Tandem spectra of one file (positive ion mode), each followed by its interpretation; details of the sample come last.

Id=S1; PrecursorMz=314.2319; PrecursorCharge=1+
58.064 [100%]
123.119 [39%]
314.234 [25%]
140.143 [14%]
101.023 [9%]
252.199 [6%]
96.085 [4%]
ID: Main product ions: 140.143 C9H18N+, 101.023 C4H5O3+, 58.064 C3H8N+. Ion formula C17H32NO4+; adduct and structure open. Class: Fatty Acyls. Estimated probability 0.99. Elutes at 16.8 min.

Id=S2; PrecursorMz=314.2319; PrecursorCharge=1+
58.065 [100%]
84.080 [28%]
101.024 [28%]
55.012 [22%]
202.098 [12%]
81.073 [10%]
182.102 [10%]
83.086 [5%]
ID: Main product ions: 101.024 C4H5O3+, 84.080 C5H10N+, 83.086 C6H11+, 58.065 C3H8N+. Ion formula C17H32NO4+; adduct and structure open. Estimated probability 0.99. Elutes at 17.0 min.

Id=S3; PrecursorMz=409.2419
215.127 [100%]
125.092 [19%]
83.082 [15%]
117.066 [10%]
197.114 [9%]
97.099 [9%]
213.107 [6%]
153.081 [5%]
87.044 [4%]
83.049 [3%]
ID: Not annotated. Elutes at 17.6 min.

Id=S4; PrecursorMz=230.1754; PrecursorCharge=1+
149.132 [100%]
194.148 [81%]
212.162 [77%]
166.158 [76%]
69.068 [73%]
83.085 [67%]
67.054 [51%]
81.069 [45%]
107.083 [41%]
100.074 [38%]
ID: Main product ions: 166.158 C11H20N+, 149.132 C11H17+, 83.085 C6H11+, 81.069 C6H9+, 69.068 C5H9+, 67.054 C5H7+. Likely formula C12H23NO3 ([M+H]+, ion C12H24NO3+). Class: Fatty Acyls. Estimated probability 0.97. Elutes at 17.8 min.
Ranked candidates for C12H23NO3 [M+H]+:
- 12-amino-12-oxododecanoic acid, NC(=O)CCCCCCCCCCC(=O)O (in silico): 20%
- not listed: 80%

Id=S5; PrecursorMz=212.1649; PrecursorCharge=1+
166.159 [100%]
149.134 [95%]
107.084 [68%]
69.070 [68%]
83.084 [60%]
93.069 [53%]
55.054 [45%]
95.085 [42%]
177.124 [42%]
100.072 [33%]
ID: Main product ions: 166.159 C11H20N+, 69.070 C5H9+. Ion formula C12H22NO2+; adduct and structure open. Estimated probability 1.00. Elutes at 18.0 min.

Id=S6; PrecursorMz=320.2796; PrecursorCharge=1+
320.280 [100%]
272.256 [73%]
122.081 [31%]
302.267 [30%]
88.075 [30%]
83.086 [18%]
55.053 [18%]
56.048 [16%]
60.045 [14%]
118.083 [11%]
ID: Best ion formula, uncertain: C17H38NO4+. Estimated probability 0.65. Elutes at 18.3 min.
Ranked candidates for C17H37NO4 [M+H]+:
- [O-][N+](CCO)(CCO)CCCCCCCCCCCCCO (in silico): 12%
- not listed: 88%

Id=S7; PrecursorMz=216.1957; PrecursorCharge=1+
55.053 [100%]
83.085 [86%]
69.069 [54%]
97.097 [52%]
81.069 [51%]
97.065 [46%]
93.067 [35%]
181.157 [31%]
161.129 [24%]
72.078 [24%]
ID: Assigned ions: 83.085 C6H11+, 69.069 C5H9+, 55.053 C4H7+. Ion formula C12H26NO2+; adduct and structure open. Estimated probability 1.00. Elutes at 18.5 min.

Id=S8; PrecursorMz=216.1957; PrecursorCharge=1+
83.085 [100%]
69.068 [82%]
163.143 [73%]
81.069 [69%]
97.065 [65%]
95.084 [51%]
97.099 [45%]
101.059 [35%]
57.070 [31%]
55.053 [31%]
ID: Fragments: 97.065 C6H9O+, 83.085 C6H11+, 81.069 C6H9+. Ion formula C12H26NO2+; adduct and structure open. Estimated probability 1.00. Elutes at 18.5 min.

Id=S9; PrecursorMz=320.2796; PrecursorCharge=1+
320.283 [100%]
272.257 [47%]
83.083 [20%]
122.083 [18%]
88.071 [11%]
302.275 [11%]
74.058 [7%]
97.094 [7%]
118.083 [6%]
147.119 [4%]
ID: Unassigned. Elutes at 18.5 min.

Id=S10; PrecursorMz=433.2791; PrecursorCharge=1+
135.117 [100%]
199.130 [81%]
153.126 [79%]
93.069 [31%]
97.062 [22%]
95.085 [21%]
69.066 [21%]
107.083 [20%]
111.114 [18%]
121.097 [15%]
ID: Ion formula C22H41O8+; adduct and structure open. Another ion of the same compound would help confirm this. Estimated probability 0.94. Elutes at 18.8 min.

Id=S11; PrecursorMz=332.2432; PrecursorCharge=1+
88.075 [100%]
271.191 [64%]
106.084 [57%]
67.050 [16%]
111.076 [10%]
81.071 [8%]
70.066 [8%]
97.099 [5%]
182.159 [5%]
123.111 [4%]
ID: Main product ions: 271.191 C15H27O4+, 88.075 C4H10NO+. Likely formula C17H33NO5 ([M+H]+, ion C17H34NO5+). Estimated probability 0.97. Elutes at 19.4 min.
Ranked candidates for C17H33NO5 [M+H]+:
- O=C(O)CCCCCCCCCCCC(=O)OCCNCCO (in silico): 21%
- not listed: 79%

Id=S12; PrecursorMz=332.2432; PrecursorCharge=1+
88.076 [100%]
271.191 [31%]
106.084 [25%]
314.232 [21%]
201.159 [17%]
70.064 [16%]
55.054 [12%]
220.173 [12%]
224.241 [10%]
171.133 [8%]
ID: Fragments: 314.232 C17H32NO4+, 271.191 C15H27O4+, 88.076 C4H10NO+, 70.064 C4H8N+. Likely formula C17H33NO5 ([M+H]+, ion C17H34NO5+). Estimated probability 0.96. Elutes at 19.4 min.
Ranked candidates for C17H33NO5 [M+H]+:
- O=C(O)CCCCCCCCCCCC(=O)OCCNCCO (in silico): 21%
- not listed: 79%

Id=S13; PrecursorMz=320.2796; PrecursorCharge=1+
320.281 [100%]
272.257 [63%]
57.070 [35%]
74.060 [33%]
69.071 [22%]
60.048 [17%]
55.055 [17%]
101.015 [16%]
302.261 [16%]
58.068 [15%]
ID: Fragments: 272.257 C16H34NO2+, 74.060 C3H8NO+, 69.071 C5H9+, 57.070 C4H9+, 55.055 C4H7+. Ion formula C17H38NO4+; adduct and structure open. Estimated probability 0.92. Elutes at 19.8 min.

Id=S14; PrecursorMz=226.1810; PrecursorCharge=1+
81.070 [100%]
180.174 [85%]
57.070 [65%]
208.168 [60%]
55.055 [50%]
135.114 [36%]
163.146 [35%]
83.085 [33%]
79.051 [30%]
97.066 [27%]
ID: Fragment formulas: 208.168 C13H22NO+, 180.174 C12H22N+, 83.085 C6H11+, 81.070 C6H9+, 57.070 C4H9+, 55.055 C4H7+. Ion formula C13H24NO2+; adduct and structure open. Estimated probability 1.00. Elutes at 20.0 min.

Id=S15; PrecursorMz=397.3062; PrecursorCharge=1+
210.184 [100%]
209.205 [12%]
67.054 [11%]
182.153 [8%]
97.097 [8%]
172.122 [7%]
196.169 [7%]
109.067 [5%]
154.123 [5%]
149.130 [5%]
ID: Main product ions: 210.184 C13H24NO+, 182.153 C11H20NO+, 67.054 C5H7+. Ion formula C22H41N2O4+; adduct and structure open. Estimated probability 0.90. Elutes at 21.4 min.
Ranked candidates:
- 2-[[(Z)-13-(heptanoylamino)tridec-8-enoyl]amino]acetic acid, CCCCCCC(=O)NCCCCC=CCCCCCCC(=O)NCC(=O)O as [M+H]+: 15%
- (2,5-dioxopyrrolidin-1-yl) (Z)-octadec-9-enoate, CCCCCCCCC=CCCCCCCCC(=O)ON1C(=O)CCC1=O as [M+NH4]+: 3%
- not listed: 82%

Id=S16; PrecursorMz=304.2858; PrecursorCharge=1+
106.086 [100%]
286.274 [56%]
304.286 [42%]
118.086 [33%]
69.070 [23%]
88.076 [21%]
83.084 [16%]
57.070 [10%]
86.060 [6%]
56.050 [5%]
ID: Assigned ions: 286.274 C17H36NO2+, 118.086 C5H12NO2+, 106.086 C4H12NO2+. Likely formula C17H37NO3 ([M+H]+, ion C17H38NO3+). Class: Organonitrogen compounds. Estimated probability 0.94. Elutes at 22.1 min.
Ranked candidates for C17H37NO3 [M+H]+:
- CCCCCCCCCCCC(O)CN(CCO)CCO (in silico): 14%
- CCCCCCCCCC(O)CCCN(CCO)CCO (in silico): 3%
- not listed: 83%

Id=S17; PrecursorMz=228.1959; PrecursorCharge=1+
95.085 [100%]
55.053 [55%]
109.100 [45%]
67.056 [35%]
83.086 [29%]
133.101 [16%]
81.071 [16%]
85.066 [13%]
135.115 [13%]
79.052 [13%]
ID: Fragment formulas: 109.100 C8H13+, 95.085 C7H11+, 55.053 C4H7+. Ion formula C13H26NO2+; adduct and structure open. Estimated probability 1.00. Elutes at 22.2 min.

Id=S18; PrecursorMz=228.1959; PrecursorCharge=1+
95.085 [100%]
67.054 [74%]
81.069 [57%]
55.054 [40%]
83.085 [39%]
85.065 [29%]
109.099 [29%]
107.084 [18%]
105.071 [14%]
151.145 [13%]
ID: Fragment formulas: 95.085 C7H11+, 67.054 C5H7+. Ion formula C13H26NO2+; adduct and structure open. Estimated probability 1.00. Elutes at 22.5 min.

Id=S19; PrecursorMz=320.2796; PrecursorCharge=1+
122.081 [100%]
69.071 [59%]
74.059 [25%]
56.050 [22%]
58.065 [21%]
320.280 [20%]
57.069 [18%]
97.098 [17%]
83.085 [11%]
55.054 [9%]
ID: Peaks explained: 122.081 C4H12NO3+, 74.059 C3H8NO+, 69.071 C5H9+, 56.050 C3H6N+. Ion formula C17H38NO4+; adduct and structure open. Estimated probability 0.97. Elutes at 22.5 min.

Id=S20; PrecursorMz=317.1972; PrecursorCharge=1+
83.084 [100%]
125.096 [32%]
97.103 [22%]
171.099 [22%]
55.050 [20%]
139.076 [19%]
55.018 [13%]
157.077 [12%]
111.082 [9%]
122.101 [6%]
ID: Unknown. Elutes at 22.6 min.

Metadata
MS platform: 6530A Q-TOF LC/MS
Run type: pooled QC
Study: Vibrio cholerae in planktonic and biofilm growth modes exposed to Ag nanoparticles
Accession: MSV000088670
